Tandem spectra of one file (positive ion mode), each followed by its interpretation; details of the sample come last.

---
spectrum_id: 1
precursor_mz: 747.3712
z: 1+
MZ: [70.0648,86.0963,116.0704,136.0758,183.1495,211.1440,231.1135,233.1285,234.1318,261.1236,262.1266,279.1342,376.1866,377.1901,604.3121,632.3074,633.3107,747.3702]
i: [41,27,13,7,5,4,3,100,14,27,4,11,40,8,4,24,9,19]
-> C39H51N6O9+; most likely C39H50N6O9 as [M+H]+. No structure assigned. Estimated probability 0.99. RT = 385 s.
Peaks: 70.0648 = C4H8N+; 86.0963 = C5H12N+; 116.0704 = C5H10NO2+; 136.0758 = C8H10NO+; 233.1285 = C13H17N2O2+; 261.1236 = C14H17N2O3+; 376.1866 = C19H26N3O5+; 604.3121 = C33H42N5O6+; 632.3074 = C34H42N5O7+; 747.3702 = precursor
Structure candidates for C39H50N6O9 [M+H]+, most likely first: 0.16 CC(C)CC(NC(=O)C(Cc1ccccc1)NC(=O)C1CCC(=O)N1)C(=O)N1CCCC1C(=O)NC(Cc1ccc(O)cc1)C(=O)N1CCCC1C(=O)O (in silico); 0.84 not listed

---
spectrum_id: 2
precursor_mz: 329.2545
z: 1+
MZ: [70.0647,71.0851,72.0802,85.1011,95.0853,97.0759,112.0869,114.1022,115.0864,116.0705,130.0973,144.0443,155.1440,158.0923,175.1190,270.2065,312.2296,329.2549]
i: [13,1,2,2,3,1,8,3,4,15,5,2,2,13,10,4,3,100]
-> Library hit: C10:0 N-Acyl Arginine; C16H32N4O3; [M+H]+; CCCCCCCCCC(=O)NC(CCCN=C(N)N)C(=O)O. RT = 400 s.
Peaks: 70.0647 = C4H8N+; 71.0851 = C5H11+ from *CCCCC; 72.0802 = C4H10N+; 85.1011 = C6H13+ from *CCCCCC; 95.0853 = C7H11+; 97.0759 = C5H9N2+; 112.0869 = C5H10N3+; 114.1022 = C5H12N3+; 115.0864 = C5H11N2O+; 116.0705 = C5H10NO2+; 130.0973 = C5H12N3O+; 158.0923 = C6H12N3O2+ from *C(CCCN=C(N)N)C(=O)O; 175.1190 = C6H15N4O2+ from *NC(CCCN=C(N)N)C(=O)O; 270.2065 = C15H28NO3+ from *CCCC(NC(=O)CCCCCCCCC)C(=O)O; 329.2549 = precursor

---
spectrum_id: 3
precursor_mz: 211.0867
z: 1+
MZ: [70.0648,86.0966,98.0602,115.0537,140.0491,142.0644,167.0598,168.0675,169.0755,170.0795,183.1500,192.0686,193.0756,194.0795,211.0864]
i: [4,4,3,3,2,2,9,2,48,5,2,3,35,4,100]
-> [M+H]+ of C13H10N2O: 1-acetyl beta carboline, CC(=O)c1nccc2c1[nH]c1ccccc12. Estimated probability 0.94. RT = 425 s.
Peaks: 115.0537 = C9H7+ (C4H4N2O lost); 140.0491 = C10H6N+ (C3H5NO lost); 142.0644 = C10H8N+ (C3H3NO lost); 167.0598 = C11H7N2+ (C2H4O lost); 169.0755 = C11H9N2+ (C2H2O lost); 193.0756 = C13H9N2+ (H2O lost); 211.0864 = precursor
Structure candidates for C13H10N2O [M+H]+, most likely first: 0.94 1-acetyl beta carboline, CC(=O)c1nccc2c1[nH]c1ccccc12; 0.06 not listed

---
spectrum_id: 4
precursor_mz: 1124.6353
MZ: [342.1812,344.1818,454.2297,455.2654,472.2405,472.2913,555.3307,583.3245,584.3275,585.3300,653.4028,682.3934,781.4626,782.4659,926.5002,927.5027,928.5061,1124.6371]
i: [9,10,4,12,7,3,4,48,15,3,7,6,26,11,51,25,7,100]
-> Not annotated. RT = 358 s

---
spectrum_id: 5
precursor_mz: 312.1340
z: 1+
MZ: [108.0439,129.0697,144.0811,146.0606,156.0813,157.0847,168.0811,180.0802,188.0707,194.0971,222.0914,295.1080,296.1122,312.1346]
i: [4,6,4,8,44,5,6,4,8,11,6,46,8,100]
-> Composition C17H18N3O3+; not identified further. Estimated probability 0.99. RT = 366 s.
Peaks: 108.0439 = C6H6NO+; 129.0697 = C10H9+; 144.0811 = C10H10N+; 146.0606 = C9H8NO+; 156.0813 = C11H10N+; 168.0811 = C12H10N+; 180.0802 = C13H10N+; 188.0707 = C11H10NO2+; 194.0971 = C14H12N+; 222.0914 = C15H12NO+ (C2H6N2O2 lost); 295.1080 = C17H15N2O3+ (NH3 lost); 312.1346 = precursor

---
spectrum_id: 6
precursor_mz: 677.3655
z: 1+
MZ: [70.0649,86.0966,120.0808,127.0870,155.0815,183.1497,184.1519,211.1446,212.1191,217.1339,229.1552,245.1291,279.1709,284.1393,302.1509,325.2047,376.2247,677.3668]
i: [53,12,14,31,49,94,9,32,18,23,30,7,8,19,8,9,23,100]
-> C36H49N6O7+; most likely C36H48N6O7 as [M+H]+. No structure assigned. Estimated probability 0.92. RT = 377 s.
Peaks: 70.0649 = C4H8N+; 86.0966 = C5H12N+; 127.0870 = C6H11N2O+; 155.0815 = C7H11N2O2+; 211.1446 = C11H19N2O2+; 212.1191 = C15H16O+•; 217.1339 = C13H17N2O+; 229.1552 = C11H21N2O3+; 245.1291 = C14H17N2O2+; 279.1709 = C15H23N2O3+; 284.1393 = C16H18N3O2+; 677.3668 = precursor
Structure candidates for C36H48N6O7 [M+H]+, most likely first: 0.11 CC(C)CC(NC(=O)C1CCCN1C(=O)C(Cc1ccccc1)NC(=O)C1CCCN1C(=O)CN)C(=O)NC(Cc1ccccc1)C(=O)O (in silico); 0.05 CCC(C)C(NC(=O)C1CCCN1C(=O)C(Cc1ccccc1)NC(=O)C1CCCN1C(=O)CN)C(=O)NC(Cc1ccccc1)C(=O)O (in silico); 0.84 not listed

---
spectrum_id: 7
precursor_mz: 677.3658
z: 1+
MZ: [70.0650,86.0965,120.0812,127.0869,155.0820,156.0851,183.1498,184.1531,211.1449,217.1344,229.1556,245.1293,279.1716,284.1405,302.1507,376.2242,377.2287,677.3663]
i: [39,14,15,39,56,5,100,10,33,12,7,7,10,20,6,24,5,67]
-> C36H49N6O7+; most likely C36H48N6O7 as [M+H]+. No structure assigned. Likely class: Polypeptides. Estimated probability 0.92. RT = 382 s.
Peaks: 70.0650 = C4H8N+; 86.0965 = C5H12N+; 127.0869 = C6H11N2O+; 155.0820 = C7H11N2O2+; 211.1449 = C11H19N2O2+; 284.1405 = C18H20O3+•; 677.3663 = precursor
Structure candidates for C36H48N6O7 [M+H]+, most likely first: 0.11 CC(C)CC(NC(=O)C1CCCN1C(=O)C(Cc1ccccc1)NC(=O)C1CCCN1C(=O)CN)C(=O)NC(Cc1ccccc1)C(=O)O (in silico); 0.05 CCC(C)C(NC(=O)C1CCCN1C(=O)C(Cc1ccccc1)NC(=O)C1CCCN1C(=O)CN)C(=O)NC(Cc1ccccc1)C(=O)O (in silico); 0.84 not listed

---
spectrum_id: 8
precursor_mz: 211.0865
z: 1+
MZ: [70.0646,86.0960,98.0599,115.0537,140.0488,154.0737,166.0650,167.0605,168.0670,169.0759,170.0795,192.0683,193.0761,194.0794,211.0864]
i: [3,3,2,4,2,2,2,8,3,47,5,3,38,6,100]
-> Tentative: 1-acetyl beta carboline (C13H10N2O, [M+H]+), CC(=O)c1nccc2c1[nH]c1ccccc12, or a close isomer. RT = 425 s.
Peaks: 166.0650 = C12H8N+ (CH3NO lost); 167.0605 = C11H7N2+ (C2H4O lost); 169.0759 = C11H9N2+ (C2H2O lost); 193.0761 = C13H9N2+ (H2O lost); 211.0864 = precursor

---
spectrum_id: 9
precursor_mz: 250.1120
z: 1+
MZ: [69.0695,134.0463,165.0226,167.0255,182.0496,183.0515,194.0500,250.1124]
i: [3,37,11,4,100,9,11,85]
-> C11H16N5S+; most likely C11H15N5S as [M+H]+. No structure assigned. Estimated probability 0.98. RT = 398 s.
Peaks: 134.0463 = C5H4N5+; 165.0226 = C6H5N4S+ (C5H11N lost); 182.0496 = C6H8N5S+ (C5H8 lost); 194.0500 = C7H8N5S+ (C4H8 lost); 250.1124 = precursor
Structure candidates for C11H15N5S [M+H]+, most likely first: 0.34 N-(3-methylbut-2-enyl)-2-methylsulfanyl-7H-purin-6-amine, CSc1nc(NCC=C(C)C)c2[nH]cnc2n1; 0.66 not listed

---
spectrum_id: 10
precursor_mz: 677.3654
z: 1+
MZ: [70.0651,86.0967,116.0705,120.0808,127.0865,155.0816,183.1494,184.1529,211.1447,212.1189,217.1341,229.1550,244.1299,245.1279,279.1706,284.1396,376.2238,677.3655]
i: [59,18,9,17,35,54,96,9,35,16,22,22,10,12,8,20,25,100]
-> C36H49N6O7+; most likely C36H48N6O7 as [M+H]+. No structure assigned. Estimated probability 0.92. RT = 368 s.
Peaks: 70.0651 = C4H8N+; 86.0967 = C5H12N+; 116.0705 = C5H10NO2+; 127.0865 = C6H11N2O+; 155.0816 = C7H11N2O2+; 211.1447 = C11H19N2O2+; 217.1341 = C13H17N2O+; 229.1550 = C11H21N2O3+; 244.1299 = C10H18N3O4+; 245.1279 = C14H17N2O2+; 279.1706 = C15H23N2O3+; 284.1396 = C16H18N3O2+; 677.3655 = precursor
Structure candidates for C36H48N6O7 [M+H]+, most likely first: 0.11 CC(C)CC(NC(=O)C1CCCN1C(=O)C(Cc1ccccc1)NC(=O)C1CCCN1C(=O)CN)C(=O)NC(Cc1ccccc1)C(=O)O (in silico); 0.05 CCC(C)C(NC(=O)C1CCCN1C(=O)C(Cc1ccccc1)NC(=O)C1CCCN1C(=O)CN)C(=O)NC(Cc1ccccc1)C(=O)O (in silico); 0.84 not listed

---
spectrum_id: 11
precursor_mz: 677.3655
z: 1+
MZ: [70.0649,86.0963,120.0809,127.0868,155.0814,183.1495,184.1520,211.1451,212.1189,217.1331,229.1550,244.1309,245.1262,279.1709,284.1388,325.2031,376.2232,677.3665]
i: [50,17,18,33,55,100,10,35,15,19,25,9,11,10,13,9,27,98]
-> C36H49N6O7+; most likely C36H48N6O7 as [M+H]+. No structure assigned. Estimated probability 0.92. RT = 367 s.
Peaks: 70.0649 = C4H8N+; 86.0963 = C5H12N+; 127.0868 = C6H11N2O+; 155.0814 = C7H11N2O2+; 212.1189 = C13H14N3+; 217.1331 = C13H17N2O+; 229.1550 = C11H21N2O3+; 279.1709 = C15H23N2O3+; 284.1388 = C16H18N3O2+; 376.2232 = C20H30N3O4+; 677.3665 = precursor
Structure candidates for C36H48N6O7 [M+H]+, most likely first: 0.11 CC(C)CC(NC(=O)C1CCCN1C(=O)C(Cc1ccccc1)NC(=O)C1CCCN1C(=O)CN)C(=O)NC(Cc1ccccc1)C(=O)O (in silico); 0.05 CCC(C)C(NC(=O)C1CCCN1C(=O)C(Cc1ccccc1)NC(=O)C1CCCN1C(=O)CN)C(=O)NC(Cc1ccccc1)C(=O)O (in silico); 0.84 not listed

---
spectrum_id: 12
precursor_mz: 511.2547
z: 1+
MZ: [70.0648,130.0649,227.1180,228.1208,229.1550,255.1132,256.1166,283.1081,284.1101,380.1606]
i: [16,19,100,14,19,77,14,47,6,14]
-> C27H35N4O6+; most likely C27H34N4O6 as [M+H]+. No structure assigned. Estimated probability 0.97. RT = 399 s.
Peaks: 70.0648 = C4H8N+; 130.0649 = C9H8N+; 227.1180 = C14H15N2O+; 229.1550 = C11H21N2O3+; 255.1132 = C15H15N2O2+; 283.1081 = C16H15N2O3+; 380.1606 = C21H22N3O4+

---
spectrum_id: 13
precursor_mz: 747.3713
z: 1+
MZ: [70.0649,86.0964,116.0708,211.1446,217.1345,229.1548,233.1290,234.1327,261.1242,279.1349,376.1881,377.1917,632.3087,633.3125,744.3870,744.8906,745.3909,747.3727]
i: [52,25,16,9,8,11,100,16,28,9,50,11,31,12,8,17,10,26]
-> C39H51N6O9+; most likely C39H50N6O9 as [M+H]+. No structure assigned. Estimated probability 0.97. RT = 373 s.
Peaks: 70.0649 = C4H8N+; 86.0964 = C5H12N+; 116.0708 = C5H10NO2+; 211.1446 = C11H19N2O2+; 229.1548 = C11H21N2O3+; 233.1290 = C13H17N2O2+; 279.1349 = C15H15N6+; 747.3727 = precursor
Structure candidates for C39H50N6O9 [M+H]+, most likely first: 0.16 CC(C)CC(NC(=O)C(Cc1ccccc1)NC(=O)C1CCC(=O)N1)C(=O)N1CCCC1C(=O)NC(Cc1ccc(O)cc1)C(=O)N1CCCC1C(=O)O (in silico); 0.84 not listed

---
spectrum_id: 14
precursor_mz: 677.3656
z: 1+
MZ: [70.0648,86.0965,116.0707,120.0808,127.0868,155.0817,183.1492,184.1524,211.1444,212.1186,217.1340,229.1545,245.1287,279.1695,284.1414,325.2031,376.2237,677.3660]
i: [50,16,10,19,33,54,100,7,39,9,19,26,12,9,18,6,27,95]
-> C36H49N6O7+; most likely C36H48N6O7 as [M+H]+. No structure assigned. Estimated probability 0.92. RT = 366 s.
Peaks: 70.0648 = C4H8N+; 86.0965 = C5H12N+; 116.0707 = C5H10NO2+; 127.0868 = C6H11N2O+; 155.0817 = C7H11N2O2+; 211.1444 = C11H19N2O2+; 212.1186 = C13H14N3+; 217.1340 = C13H17N2O+; 229.1545 = C11H21N2O3+; 245.1287 = C14H17N2O2+; 279.1695 = C15H23N2O3+; 284.1414 = C18H20O3+•; 376.2237 = C20H30N3O4+; 677.3660 = precursor
Structure candidates for C36H48N6O7 [M+H]+, most likely first: 0.11 CC(C)CC(NC(=O)C1CCCN1C(=O)C(Cc1ccccc1)NC(=O)C1CCCN1C(=O)CN)C(=O)NC(Cc1ccccc1)C(=O)O (in silico); 0.05 CCC(C)C(NC(=O)C1CCCN1C(=O)C(Cc1ccccc1)NC(=O)C1CCCN1C(=O)CN)C(=O)NC(Cc1ccccc1)C(=O)O (in silico); 0.84 not listed

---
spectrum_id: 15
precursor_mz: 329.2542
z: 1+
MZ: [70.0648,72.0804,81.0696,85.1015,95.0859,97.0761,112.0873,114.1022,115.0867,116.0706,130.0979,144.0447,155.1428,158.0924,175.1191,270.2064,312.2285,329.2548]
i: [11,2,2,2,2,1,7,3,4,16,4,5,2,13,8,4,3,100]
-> Putatively C10:0 N-Acyl Arginine (C16H32N4O3, [M+H]+): NC(N)=NCCCC(NC(=O)CCCCCCCCC)C(=O)O. RT = 399 s.
Peaks: 70.0648 = C4H8N+; 72.0804 = C4H10N+; 81.0696 = C6H9+; 85.1015 = C6H13+ from *CCCCCC; 95.0859 = C7H11+; 97.0761 = C5H9N2+; 112.0873 = C5H10N3+; 114.1022 = C5H12N3+; 115.0867 = C5H11N2O+; 116.0706 = C5H10NO2+; 130.0979 = C5H12N3O+; 155.1428 = C10H19O+ from *C(=O)CCCCCCCCC; 158.0924 = C6H12N3O2+ from *C(CCCN=C(N)N)C(=O)O; 175.1191 = C6H15N4O2+ from *NC(CCCN=C(N)N)C(=O)O; 270.2064 = C15H28NO3+ from *CCCC(NC(=O)CCCCCCCCC)C(=O)O; 312.2285 = C16H30N3O3+ (NH3 lost); 329.2548 = precursor

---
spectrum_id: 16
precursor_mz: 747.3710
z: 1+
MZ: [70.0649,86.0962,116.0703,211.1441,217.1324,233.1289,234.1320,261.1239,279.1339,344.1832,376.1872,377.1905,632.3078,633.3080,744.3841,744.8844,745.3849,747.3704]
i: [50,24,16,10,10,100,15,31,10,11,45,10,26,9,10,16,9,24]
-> C39H51N6O9+; most likely C39H50N6O9 as [M+H]+. No structure assigned. Likely class: Polypeptides. Estimated probability 0.96. RT = 374 s.
Peaks: 70.0649 = C4H8N+; 86.0962 = C5H12N+; 116.0703 = C5H10NO2+; 211.1441 = C11H19N2O2+; 217.1324 = C13H17N2O+; 233.1289 = C13H17N2O2+; 261.1239 = C14H17N2O3+; 279.1339 = C14H19N2O4+; 376.1872 = C19H26N3O5+; 632.3078 = C34H42N5O7+; 633.3080 = C38H41N4O5+; 747.3704 = precursor
Structure candidates for C39H50N6O9 [M+H]+, most likely first: 0.16 CC(C)CC(NC(=O)C(Cc1ccccc1)NC(=O)C1CCC(=O)N1)C(=O)N1CCCC1C(=O)NC(Cc1ccc(O)cc1)C(=O)N1CCCC1C(=O)O (in silico); 0.84 not listed

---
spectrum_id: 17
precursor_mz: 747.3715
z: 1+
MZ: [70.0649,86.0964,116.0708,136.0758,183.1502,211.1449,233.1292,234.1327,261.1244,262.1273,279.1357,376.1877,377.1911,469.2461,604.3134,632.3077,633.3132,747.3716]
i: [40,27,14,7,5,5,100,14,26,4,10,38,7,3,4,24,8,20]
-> C39H51N6O9+; most likely C39H50N6O9 as [M+H]+. No structure assigned. Likely class: Polypeptides. Estimated probability 0.99. RT = 383 s.
Peaks: 70.0649 = C4H8N+; 86.0964 = C5H12N+; 116.0708 = C5H10NO2+; 136.0758 = C8H10NO+; 211.1449 = C11H19N2O2+; 233.1292 = C13H17N2O2+; 279.1357 = C15H15N6+; 604.3134 = C33H42N5O6+; 632.3077 = C34H42N5O7+; 747.3716 = precursor
Structure candidates for C39H50N6O9 [M+H]+, most likely first: 0.16 CC(C)CC(NC(=O)C(Cc1ccccc1)NC(=O)C1CCC(=O)N1)C(=O)N1CCCC1C(=O)NC(Cc1ccc(O)cc1)C(=O)N1CCCC1C(=O)O (in silico); 0.84 not listed

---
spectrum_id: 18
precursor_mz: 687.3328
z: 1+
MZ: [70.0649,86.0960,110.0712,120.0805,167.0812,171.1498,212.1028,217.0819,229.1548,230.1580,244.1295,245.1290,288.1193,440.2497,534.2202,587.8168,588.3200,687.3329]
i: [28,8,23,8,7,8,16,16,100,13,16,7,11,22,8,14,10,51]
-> Formula C35H40F2N10O3 ([M+H]+), rings plus double bonds: 20. No structure assigned. RT = 335 s.
Peaks: 70.0649 = C4H8N+; 86.0960 = C5H12N+; 110.0712 = C5H8N3+; 167.0812 = C8H11N2O2+; 171.1498 = C9H19N2O+; 212.1028 = C9H14N3O3+; 217.0819 = C14H11F2+; 229.1548 = C11H21N2O3+; 244.1295 = C11H14N7+; 687.3329 = precursor

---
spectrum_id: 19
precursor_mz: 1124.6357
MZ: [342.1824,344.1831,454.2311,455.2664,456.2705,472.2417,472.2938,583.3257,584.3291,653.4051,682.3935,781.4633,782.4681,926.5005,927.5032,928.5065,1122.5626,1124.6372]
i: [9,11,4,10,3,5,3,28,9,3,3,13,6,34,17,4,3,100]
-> No annotation. RT = 328 s

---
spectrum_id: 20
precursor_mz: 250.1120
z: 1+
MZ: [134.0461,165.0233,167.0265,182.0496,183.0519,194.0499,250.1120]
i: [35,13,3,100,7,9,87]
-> C11H16N5S+; most likely C11H15N5S as [M+H]+. No structure assigned. Likely class: Imidazopyrimidines. Estimated probability 0.98. RT = 401 s.
Peaks: 134.0461 = C5H4N5+; 165.0233 = C6H5N4S+ (C5H11N lost); 182.0496 = C6H8N5S+ (C5H8 lost); 194.0499 = C7H8N5S+ (C4H8 lost); 250.1120 = precursor
Structure candidates for C11H15N5S [M+H]+, most likely first: 0.34 N-(3-methylbut-2-enyl)-2-methylsulfanyl-7H-purin-6-amine, CSc1nc(NCC=C(C)C)c2[nH]cnc2n1; 0.66 not listed

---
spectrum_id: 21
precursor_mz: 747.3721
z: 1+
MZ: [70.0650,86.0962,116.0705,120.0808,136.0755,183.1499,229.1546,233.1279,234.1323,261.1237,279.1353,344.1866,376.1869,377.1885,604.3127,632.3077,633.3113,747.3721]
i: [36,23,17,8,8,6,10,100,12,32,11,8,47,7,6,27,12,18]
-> C39H51N6O9+; most likely C39H50N6O9 as [M+H]+. No structure assigned. Estimated probability 0.99. RT = 356 s.
Peaks: 70.0650 = C4H8N+; 86.0962 = C5H12N+; 116.0705 = C5H10NO2+; 136.0755 = C8H10NO+; 229.1546 = C11H21N2O3+; 233.1279 = C13H17N2O2+; 261.1237 = C14H17N2O3+; 279.1353 = C15H15N6+; 376.1869 = C19H26N3O5+; 604.3127 = C33H42N5O6+; 632.3077 = C34H42N5O7+; 747.3721 = precursor
Structure candidates for C39H50N6O9 [M+H]+, most likely first: 0.16 CC(C)CC(NC(=O)C(Cc1ccccc1)NC(=O)C1CCC(=O)N1)C(=O)N1CCCC1C(=O)NC(Cc1ccc(O)cc1)C(=O)N1CCCC1C(=O)O (in silico); 0.84 not listed

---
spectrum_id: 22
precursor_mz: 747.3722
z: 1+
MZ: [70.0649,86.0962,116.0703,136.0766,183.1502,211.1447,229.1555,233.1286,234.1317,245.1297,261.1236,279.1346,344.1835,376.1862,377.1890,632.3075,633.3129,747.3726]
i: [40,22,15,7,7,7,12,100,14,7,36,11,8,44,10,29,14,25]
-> C39H51N6O9+; most likely C39H50N6O9 as [M+H]+. No structure assigned. Likely class: Polypeptides. Estimated probability 0.98. RT = 357 s.
Peaks: 70.0649 = C4H8N+; 86.0962 = C5H12N+; 116.0703 = C5H10NO2+; 211.1447 = C11H19N2O2+; 233.1286 = C13H17N2O2+; 261.1236 = C14H17N2O3+; 376.1862 = C19H26N3O5+; 632.3075 = C34H42N5O7+; 747.3726 = precursor
Structure candidates for C39H50N6O9 [M+H]+, most likely first: 0.16 CC(C)CC(NC(=O)C(Cc1ccccc1)NC(=O)C1CCC(=O)N1)C(=O)N1CCCC1C(=O)NC(Cc1ccc(O)cc1)C(=O)N1CCCC1C(=O)O (in silico); 0.84 not listed

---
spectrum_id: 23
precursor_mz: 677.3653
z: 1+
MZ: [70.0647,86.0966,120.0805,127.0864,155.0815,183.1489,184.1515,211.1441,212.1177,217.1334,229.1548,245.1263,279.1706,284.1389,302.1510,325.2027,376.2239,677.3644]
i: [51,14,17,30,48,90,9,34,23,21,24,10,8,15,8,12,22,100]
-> C36H49N6O7+; most likely C36H48N6O7 as [M+H]+. No structure assigned. Estimated probability 0.92. RT = 375 s.
Peaks: 70.0647 = C4H8N+; 86.0966 = C5H12N+; 127.0864 = C6H11N2O+; 155.0815 = C7H11N2O2+; 211.1441 = C11H19N2O2+; 212.1177 = C13H14N3+; 217.1334 = C13H17N2O+; 229.1548 = C11H21N2O3+; 279.1706 = C15H23N2O3+; 284.1389 = C16H18N3O2+; 325.2027 = C19H25N4O+; 677.3644 = precursor
Structure candidates for C36H48N6O7 [M+H]+, most likely first: 0.11 CC(C)CC(NC(=O)C1CCCN1C(=O)C(Cc1ccccc1)NC(=O)C1CCCN1C(=O)CN)C(=O)NC(Cc1ccccc1)C(=O)O (in silico); 0.05 CCC(C)C(NC(=O)C1CCCN1C(=O)C(Cc1ccccc1)NC(=O)C1CCCN1C(=O)CN)C(=O)NC(Cc1ccccc1)C(=O)O (in silico); 0.84 not listed

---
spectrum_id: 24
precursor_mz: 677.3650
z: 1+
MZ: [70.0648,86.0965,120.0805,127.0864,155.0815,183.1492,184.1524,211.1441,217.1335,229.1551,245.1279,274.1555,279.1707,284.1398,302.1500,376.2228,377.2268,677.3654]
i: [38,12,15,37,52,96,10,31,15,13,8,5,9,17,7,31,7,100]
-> C36H49N6O7+; most likely C36H48N6O7 as [M+H]+. No structure assigned. Estimated probability 0.92. RT = 379 s.
Peaks: 70.0648 = C4H8N+; 86.0965 = C5H12N+; 127.0864 = C6H11N2O+; 155.0815 = C7H11N2O2+; 211.1441 = C11H19N2O2+; 217.1335 = C13H17N2O+; 229.1551 = C11H21N2O3+; 245.1279 = C14H17N2O2+; 274.1555 = C15H20N3O2+; 279.1707 = C15H23N2O3+; 284.1398 = C16H18N3O2+; 302.1500 = C16H20N3O3+; 376.2228 = C20H30N3O4+; 677.3654 = precursor
Structure candidates for C36H48N6O7 [M+H]+, most likely first: 0.11 CC(C)CC(NC(=O)C1CCCN1C(=O)C(Cc1ccccc1)NC(=O)C1CCCN1C(=O)CN)C(=O)NC(Cc1ccccc1)C(=O)O (in silico); 0.05 CCC(C)C(NC(=O)C1CCCN1C(=O)C(Cc1ccccc1)NC(=O)C1CCCN1C(=O)CN)C(=O)NC(Cc1ccccc1)C(=O)O (in silico); 0.84 not listed

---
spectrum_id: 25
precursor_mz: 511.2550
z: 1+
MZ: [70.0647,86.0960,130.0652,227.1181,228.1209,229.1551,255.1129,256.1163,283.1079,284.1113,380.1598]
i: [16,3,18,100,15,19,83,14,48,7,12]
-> C27H35N4O6+; most likely C27H34N4O6 as [M+H]+. No structure assigned. Estimated probability 0.97. RT = 402 s.
Peaks: 70.0647 = C4H8N+; 130.0652 = C9H8N+; 227.1181 = C14H15N2O+; 229.1551 = C11H21N2O3+; 255.1129 = C15H15N2O2+; 283.1079 = C16H15N2O3+; 380.1598 = C21H22N3O4+

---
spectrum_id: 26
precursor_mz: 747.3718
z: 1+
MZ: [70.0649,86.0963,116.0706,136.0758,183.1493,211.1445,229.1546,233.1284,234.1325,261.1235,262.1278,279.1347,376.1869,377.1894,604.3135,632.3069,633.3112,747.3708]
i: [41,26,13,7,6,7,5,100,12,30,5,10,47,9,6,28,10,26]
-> C39H51N6O9+; most likely C39H50N6O9 as [M+H]+. No structure assigned. Estimated probability 0.99. RT = 380 s.
Peaks: 70.0649 = C4H8N+; 86.0963 = C5H12N+; 116.0706 = C5H10NO2+; 136.0758 = C8H10NO+; 211.1445 = C11H19N2O2+; 229.1546 = C11H21N2O3+; 233.1284 = C13H17N2O2+; 261.1235 = C14H17N2O3+; 376.1869 = C19H26N3O5+; 604.3135 = C33H42N5O6+; 632.3069 = C34H42N5O7+; 747.3708 = precursor
Structure candidates for C39H50N6O9 [M+H]+, most likely first: 0.16 CC(C)CC(NC(=O)C(Cc1ccccc1)NC(=O)C1CCC(=O)N1)C(=O)N1CCCC1C(=O)NC(Cc1ccc(O)cc1)C(=O)N1CCCC1C(=O)O (in silico); 0.84 not listed

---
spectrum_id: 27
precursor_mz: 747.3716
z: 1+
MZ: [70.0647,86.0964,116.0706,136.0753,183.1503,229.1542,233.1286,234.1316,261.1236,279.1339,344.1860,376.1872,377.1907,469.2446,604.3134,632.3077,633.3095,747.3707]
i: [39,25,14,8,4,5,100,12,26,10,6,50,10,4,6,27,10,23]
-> C39H51N6O9+; most likely C39H50N6O9 as [M+H]+. No structure assigned. Estimated probability 0.99. RT = 359 s.
Peaks: 70.0647 = C4H8N+; 86.0964 = C5H12N+; 116.0706 = C5H10NO2+; 136.0753 = C8H10NO+; 229.1542 = C11H21N2O3+; 233.1286 = C13H17N2O2+; 261.1236 = C14H17N2O3+; 376.1872 = C19H26N3O5+; 604.3134 = C33H42N5O6+; 632.3077 = C34H42N5O7+; 747.3707 = precursor
Structure candidates for C39H50N6O9 [M+H]+, most likely first: 0.16 CC(C)CC(NC(=O)C(Cc1ccccc1)NC(=O)C1CCC(=O)N1)C(=O)N1CCCC1C(=O)NC(Cc1ccc(O)cc1)C(=O)N1CCCC1C(=O)O (in silico); 0.84 not listed

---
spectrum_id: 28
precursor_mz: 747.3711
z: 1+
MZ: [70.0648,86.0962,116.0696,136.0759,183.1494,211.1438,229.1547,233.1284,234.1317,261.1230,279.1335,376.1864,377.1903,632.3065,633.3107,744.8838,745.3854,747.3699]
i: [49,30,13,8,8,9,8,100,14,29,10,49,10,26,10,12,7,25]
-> C39H51N6O9+; most likely C39H50N6O9 as [M+H]+. No structure assigned. Likely class: Polypeptides. Estimated probability 0.98. RT = 375 s.
Peaks: 70.0648 = C4H8N+; 86.0962 = C5H12N+; 116.0696 = C5H10NO2+; 136.0759 = C8H10NO+; 211.1438 = C11H19N2O2+; 229.1547 = C11H21N2O3+; 233.1284 = C13H17N2O2+; 261.1230 = C14H17N2O3+; 279.1335 = C14H19N2O4+; 376.1864 = C19H26N3O5+; 632.3065 = C34H42N5O7+; 747.3699 = precursor
Structure candidates for C39H50N6O9 [M+H]+, most likely first: 0.16 CC(C)CC(NC(=O)C(Cc1ccccc1)NC(=O)C1CCC(=O)N1)C(=O)N1CCCC1C(=O)NC(Cc1ccc(O)cc1)C(=O)N1CCCC1C(=O)O (in silico); 0.84 not listed

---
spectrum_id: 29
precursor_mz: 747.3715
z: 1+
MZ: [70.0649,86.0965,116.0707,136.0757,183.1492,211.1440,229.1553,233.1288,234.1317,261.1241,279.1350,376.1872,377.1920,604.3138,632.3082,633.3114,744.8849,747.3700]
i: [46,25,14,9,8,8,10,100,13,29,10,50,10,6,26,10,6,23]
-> C39H51N6O9+; most likely C39H50N6O9 as [M+H]+. No structure assigned. Likely class: Polypeptides. Estimated probability 0.98. RT = 371 s.
Peaks: 70.0649 = C4H8N+; 86.0965 = C5H12N+; 116.0707 = C5H10NO2+; 136.0757 = C8H10NO+; 211.1440 = C11H19N2O2+; 229.1553 = C11H21N2O3+; 233.1288 = C13H17N2O2+; 261.1241 = C14H17N2O3+; 279.1350 = C15H15N6+; 376.1872 = C19H26N3O5+; 632.3082 = C34H42N5O7+; 747.3700 = precursor
Structure candidates for C39H50N6O9 [M+H]+, most likely first: 0.16 CC(C)CC(NC(=O)C(Cc1ccccc1)NC(=O)C1CCC(=O)N1)C(=O)N1CCCC1C(=O)NC(Cc1ccc(O)cc1)C(=O)N1CCCC1C(=O)O (in silico); 0.84 not listed

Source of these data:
Source: Burkholderia
MS platform: impact
Time: 48 h
Extract: solid-phase extraction
Medium: LB
Project: Burkholderia trimethoprim LB
Keywords: Burkholderia, Trimethoprim
